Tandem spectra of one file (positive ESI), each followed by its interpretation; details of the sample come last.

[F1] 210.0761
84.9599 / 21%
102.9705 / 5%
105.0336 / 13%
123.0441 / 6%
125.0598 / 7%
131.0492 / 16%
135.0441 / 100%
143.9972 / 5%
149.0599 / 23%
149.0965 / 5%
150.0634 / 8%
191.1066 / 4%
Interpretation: The ion is C10H12NO4+. Confidence 0.97. Retention 182 s.
Assigned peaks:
105.0336 C7H5O+
123.0441 C7H7O2+ loss of C3H5NO2
125.0598 C7H9O2+ loss of C3H3NO2
131.0492 C9H7O+ loss of CH5NO3
135.0441 C8H7O2+ loss of C2H5NO2
149.0599 C9H9O2+ loss of CH3NO2

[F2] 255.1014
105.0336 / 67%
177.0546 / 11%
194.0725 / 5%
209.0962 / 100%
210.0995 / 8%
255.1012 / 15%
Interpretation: Neutral formula C16H14O3 ([M+H]+); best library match Ketoprofen, SMILES CC(C(=O)O)c1cccc(C(=O)c2ccccc2)c1. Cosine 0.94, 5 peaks. Retention 190 s.
Assigned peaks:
105.0336 C7H5O+ benzoyl
177.0546 C10H9O3+ loss of C6H6
209.0962 C15H13O+ loss of CH2O2
255.1012 C16H15O3+ (precursor)

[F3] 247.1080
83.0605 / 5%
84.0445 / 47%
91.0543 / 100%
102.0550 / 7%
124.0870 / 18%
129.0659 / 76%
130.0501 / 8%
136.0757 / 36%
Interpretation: Antineoplaston A10, C13H14N2O3, [M+H]+, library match (level 2). SMILES O=C1CCC(NC(=O)Cc2ccccc2)C(=O)N1. (Organic acids and derivatives / Carboxylic acids and derivatives). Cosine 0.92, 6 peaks. Retention 190 s.
Assigned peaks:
83.0605 C4H7N2+
84.0445 C4H6NO+
91.0543 C7H7+ benzyl/tropylium
129.0659 C5H9N2O2+
136.0757 C8H10NO+

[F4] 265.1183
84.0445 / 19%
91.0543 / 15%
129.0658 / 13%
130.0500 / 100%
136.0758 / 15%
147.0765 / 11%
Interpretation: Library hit: Phenylacetylglutamine; C13H16N2O4; [M+H]+; NC(=O)CCC(NC(=O)Cc1ccccc1)C(=O)O. Stereochemistry is not determined. Class: Organic acids and derivatives / Carboxylic acids and derivatives. Retention 192 s.
Assigned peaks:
84.0445 C4H6NO+
91.0543 C7H7+ benzyl/tropylium
129.0658 C5H9N2O2+
130.0500 C5H8NO3+
136.0758 C8H10NO+
147.0765 C5H11N2O3+

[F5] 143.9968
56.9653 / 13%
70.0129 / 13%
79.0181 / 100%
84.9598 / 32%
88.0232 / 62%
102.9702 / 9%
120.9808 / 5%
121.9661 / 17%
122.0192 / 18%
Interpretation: Unassigned. Retention 194 s.

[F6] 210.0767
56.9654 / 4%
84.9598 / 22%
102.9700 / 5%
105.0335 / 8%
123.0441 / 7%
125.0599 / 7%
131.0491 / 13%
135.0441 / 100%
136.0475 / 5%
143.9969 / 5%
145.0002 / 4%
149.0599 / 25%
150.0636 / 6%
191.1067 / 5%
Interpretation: The ion is C10H12NO4+. Confidence 0.97. Retention 194 s.
Assigned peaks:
105.0335 C7H5O+
123.0441 C7H7O2+ loss of C3H5NO2
125.0599 C7H9O2+ loss of C3H3NO2
131.0491 C9H7O+ loss of CH5NO3
135.0441 C8H7O2+ loss of C2H5NO2
149.0599 C9H9O2+ loss of CH3NO2

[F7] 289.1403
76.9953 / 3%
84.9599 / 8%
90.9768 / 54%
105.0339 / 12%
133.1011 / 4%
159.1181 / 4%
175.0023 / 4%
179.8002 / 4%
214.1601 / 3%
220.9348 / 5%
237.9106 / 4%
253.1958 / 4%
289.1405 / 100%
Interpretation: Unassigned. Retention 199 s.

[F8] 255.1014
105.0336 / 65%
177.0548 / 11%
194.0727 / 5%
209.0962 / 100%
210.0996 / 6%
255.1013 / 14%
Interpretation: Neutral formula C16H14O3 ([M+H]+); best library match Ketoprofen, SMILES CC(C(=O)O)c1cccc(C(=O)c2ccccc2)c1. (Benzenoids / Benzene and substituted derivatives). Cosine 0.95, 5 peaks. Retention 200 s.
Assigned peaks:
105.0336 C7H5O+ benzoyl
177.0548 C10H9O3+ loss of C6H6
209.0962 C15H13O+ loss of CH2O2
255.1013 C16H15O3+ (precursor)

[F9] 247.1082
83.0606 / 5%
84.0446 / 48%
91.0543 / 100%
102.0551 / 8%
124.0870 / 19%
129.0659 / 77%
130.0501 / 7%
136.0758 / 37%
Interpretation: Putatively Antineoplaston A10 (C13H14N2O3, [M+H]+): c1(CC(=O)NC2CCC(=O)NC2=O)ccccc1 A positional isomer or stereoisomer could give the same spectrum. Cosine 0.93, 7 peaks. Retention 201 s.
Assigned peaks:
83.0606 C4H7N2+
84.0446 C4H6NO+
91.0543 C7H7+ benzyl/tropylium
129.0659 C5H9N2O2+
136.0758 C8H10NO+

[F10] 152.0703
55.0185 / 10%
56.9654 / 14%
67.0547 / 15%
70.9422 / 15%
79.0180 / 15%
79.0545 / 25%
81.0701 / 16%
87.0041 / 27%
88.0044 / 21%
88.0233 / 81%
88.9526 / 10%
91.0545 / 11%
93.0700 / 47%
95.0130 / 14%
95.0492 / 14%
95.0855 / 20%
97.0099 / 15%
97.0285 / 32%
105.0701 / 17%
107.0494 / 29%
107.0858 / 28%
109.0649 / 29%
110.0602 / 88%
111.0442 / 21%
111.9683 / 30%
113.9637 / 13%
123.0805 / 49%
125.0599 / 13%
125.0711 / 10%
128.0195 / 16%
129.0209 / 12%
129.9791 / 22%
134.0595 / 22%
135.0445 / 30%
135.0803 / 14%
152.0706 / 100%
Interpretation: The ion is C8H10NO2+. Confidence 0.99. Retention 202 s.
Assigned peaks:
55.0185 C3H3O+ loss of C5H7NO
67.0547 C5H7+ loss of C3H3NO2
79.0180 C5H3O+ loss of C3H7NO
79.0545 C6H7+ loss of C2H3NO2
81.0701 C6H9+ loss of C2HNO2
91.0545 C7H7+ loss of CH3NO2
93.0700 C7H9+ loss of CHNO2
95.0130 C5H3O2+ loss of C3H7N
95.0492 C6H7O+ loss of C2H3NO
97.0285 C5H5O2+ loss of C3H5N
107.0494 C7H7O+ loss of CH3NO
109.0649 C7H9O+ loss of HNCO
110.0602 C6H8NO+ loss of C2H2O
111.0442 C6H7O2+ loss of C2H3N
125.0599 C7H9O2+ loss of HCN
134.0595 C8H8NO+ loss of H2O
135.0445 C8H7O2+ loss of NH3
152.0706 C8H10NO2+ (precursor)
Possible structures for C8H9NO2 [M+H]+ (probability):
1,2,3,6-Tetrahydrophthalimide, O=C1NC(=O)C2CC=CCC12 (8%)
Acetaminophen, CC(=O)Nc1ccc(O)cc1 (3%)
something else (89%)

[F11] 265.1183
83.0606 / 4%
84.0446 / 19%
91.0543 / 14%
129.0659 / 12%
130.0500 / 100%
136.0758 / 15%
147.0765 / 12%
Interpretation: Putatively Phenylacetylglutamine (C13H16N2O4, [M+H]+): NC(=O)CCC(NC(=O)Cc1ccccc1)C(=O)O Regioisomers cannot be ruled out by MS2. Compound class: Organic acids and derivatives / Carboxylic acids and derivatives. Retention 203 s.
Assigned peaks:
83.0606 C4H7N2+
84.0446 C4H6NO+
91.0543 C7H7+ benzyl/tropylium
129.0659 C5H9N2O2+
130.0500 C5H8NO3+
136.0758 C8H10NO+
147.0765 C5H11N2O3+

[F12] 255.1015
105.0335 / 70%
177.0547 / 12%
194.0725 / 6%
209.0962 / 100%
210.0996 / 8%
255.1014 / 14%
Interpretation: Ketoprofen, C16H14O3, [M+H]+, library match (level 2). SMILES CC(C(=O)O)c1cccc(C(=O)c2ccccc2)c1. Belongs to Benzenoids > Benzene and substituted derivatives. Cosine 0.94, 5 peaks. Retention 211 s.
Assigned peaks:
105.0335 C7H5O+ benzoyl
177.0547 C10H9O3+ loss of C6H6
209.0962 C15H13O+ loss of CH2O2
255.1014 C16H15O3+ (precursor)

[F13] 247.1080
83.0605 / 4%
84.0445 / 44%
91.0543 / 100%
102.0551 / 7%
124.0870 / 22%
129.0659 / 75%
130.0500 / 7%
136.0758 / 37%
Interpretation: Level 2: Antineoplaston A10 | C13H14N2O3 | [M+H]+ | O=C1CCC(NC(=O)Cc2ccccc2)C(=O)N1 Isomers are not excluded. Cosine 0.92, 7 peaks. Retention 212 s.
Assigned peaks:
83.0605 C4H7N2+
84.0445 C4H6NO+
91.0543 C7H7+ benzyl/tropylium
129.0659 C5H9N2O2+
136.0758 C8H10NO+

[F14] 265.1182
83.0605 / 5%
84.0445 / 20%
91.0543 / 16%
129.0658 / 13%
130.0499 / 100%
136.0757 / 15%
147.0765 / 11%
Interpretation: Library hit: Phenylacetylglutamine; C13H16N2O4; [M+H]+; C(CCC(N)=O)(NC(=O)Cc1ccccc1)C(=O)O. A positional isomer or stereoisomer could give the same spectrum. Belongs to Organic acids and derivatives > Carboxylic acids and derivatives. Retention 213 s.
Assigned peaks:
83.0605 C4H7N2+
84.0445 C4H6NO+
91.0543 C7H7+ benzyl/tropylium
129.0658 C5H9N2O2+
130.0499 C5H8NO3+
136.0757 C8H10NO+
147.0765 C5H11N2O3+

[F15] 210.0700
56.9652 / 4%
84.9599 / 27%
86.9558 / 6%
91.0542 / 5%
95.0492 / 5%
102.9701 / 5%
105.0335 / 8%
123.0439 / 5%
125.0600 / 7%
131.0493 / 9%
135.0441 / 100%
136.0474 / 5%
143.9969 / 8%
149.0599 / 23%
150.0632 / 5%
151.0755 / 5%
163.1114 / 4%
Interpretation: Unassigned. Retention 217 s.

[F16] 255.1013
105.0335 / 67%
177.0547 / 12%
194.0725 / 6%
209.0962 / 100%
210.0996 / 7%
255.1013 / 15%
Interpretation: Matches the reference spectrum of Ketoprofen. Formula C16H14O3, ion [M+H]+, structure C(=O)(c1ccccc1)c1cccc(C(C)C(=O)O)c1. A positional isomer or stereoisomer could give the same spectrum. (Benzenoids / Benzene and substituted derivatives). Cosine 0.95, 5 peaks. Retention 221 s.
Assigned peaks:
105.0335 C7H5O+ benzoyl
177.0547 C10H9O3+ loss of C6H6
209.0962 C15H13O+ loss of CH2O2
255.1013 C16H15O3+ (precursor)

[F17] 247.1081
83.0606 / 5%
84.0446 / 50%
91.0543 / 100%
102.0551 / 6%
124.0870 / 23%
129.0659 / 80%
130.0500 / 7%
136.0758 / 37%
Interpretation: Level 2: Antineoplaston A10 | C13H14N2O3 | [M+H]+ | O=C1CCC(NC(=O)Cc2ccccc2)C(=O)N1 Isomers are not excluded. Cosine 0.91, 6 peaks. Retention 222 s.
Assigned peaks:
83.0606 C4H7N2+
84.0446 C4H6NO+
91.0543 C7H7+ benzyl/tropylium
129.0659 C5H9N2O2+
136.0758 C8H10NO+

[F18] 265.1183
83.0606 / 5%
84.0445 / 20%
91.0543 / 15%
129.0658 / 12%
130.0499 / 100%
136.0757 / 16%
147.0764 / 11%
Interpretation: Level 2: Phenylacetylglutamine | C13H16N2O4 | [M+H]+ | c1cccc(CC(=O)NC(CCC(N)=O)C(=O)O)c1 Regioisomers cannot be ruled out by MS2. (Organic acids and derivatives > Carboxylic acids and derivatives). Retention 224 s.
Assigned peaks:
83.0606 C4H7N2+
84.0445 C4H6NO+
91.0543 C7H7+ benzyl/tropylium
129.0658 C5H9N2O2+
130.0499 C5H8NO3+
136.0757 C8H10NO+
147.0764 C5H11N2O3+

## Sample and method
MS platform: Q Exactive
Method: C18 positive ESI, Q Exactive
Run type: blank
Study: Amerindians UrbanizationGradient
